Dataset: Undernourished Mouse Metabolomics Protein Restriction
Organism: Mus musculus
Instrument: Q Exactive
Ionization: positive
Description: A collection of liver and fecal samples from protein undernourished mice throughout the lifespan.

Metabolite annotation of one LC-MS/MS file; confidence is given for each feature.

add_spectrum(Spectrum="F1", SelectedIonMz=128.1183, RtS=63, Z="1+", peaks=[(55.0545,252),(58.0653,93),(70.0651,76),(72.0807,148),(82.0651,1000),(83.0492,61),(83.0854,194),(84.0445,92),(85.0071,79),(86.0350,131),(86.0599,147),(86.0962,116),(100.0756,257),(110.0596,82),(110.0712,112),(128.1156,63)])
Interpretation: Composition C6H14N3+; not identified further. Confidence 0.99.
Assigned peaks: 86.0962 = C5H12N+ (CH2N2 lost) | 82.0651 = C5H8N+ (CH6N2 lost) | 72.0807 = C4H10N+ (C2H4N2 lost) | 70.0651 = C4H8N+ (C2H6N2 lost) | 58.0653 = C3H8N+ (C3H6N2 lost) | 55.0545 = C4H7+ (C2H7N3 lost)

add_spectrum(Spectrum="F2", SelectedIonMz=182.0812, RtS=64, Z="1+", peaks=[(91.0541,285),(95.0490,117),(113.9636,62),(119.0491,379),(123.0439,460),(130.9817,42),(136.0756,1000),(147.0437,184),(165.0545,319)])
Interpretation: Composition C9H12NO3+; not identified further. Confidence 1.00.
Assigned peaks: 165.0545 = C9H9O3+ (NH3 lost) | 147.0437 = C9H7O2+ (H2O + NH3 lost) | 136.0756 = C8H10NO+ (CH2O2 lost) | 123.0439 = C7H7O2+ (C2H5NO lost) | 119.0491 = C8H7O+ (CH5NO2 lost) | 95.0490 = C6H7O+ (C3H5NO2 lost) | 91.0541 = C7H7+ (C2H5NO3 lost)

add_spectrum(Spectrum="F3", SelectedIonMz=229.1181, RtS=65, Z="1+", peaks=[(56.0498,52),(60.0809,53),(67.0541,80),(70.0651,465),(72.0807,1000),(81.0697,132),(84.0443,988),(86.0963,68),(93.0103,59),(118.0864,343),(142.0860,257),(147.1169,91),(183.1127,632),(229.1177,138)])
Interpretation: Composition C10H17N2O4+; not identified further. Likely class: Carboxylic acids and derivatives. Confidence 1.00.
Assigned peaks: 229.1177 = C10H17N2O4+ (precursor) | 183.1127 = C9H15N2O2+ (CH2O2 lost) | 142.0860 = C7H12NO2+ (C3H5NO2 lost) | 118.0864 = C5H12NO2+ | 86.0963 = C5H12N+ | 84.0443 = C4H6NO+ | 81.0697 = C6H9+ | 72.0807 = C4H10N+ | 70.0651 = C4H8N+ | 67.0541 = C5H7+ | 60.0809 = C3H10N+ | 56.0498 = C3H6N+
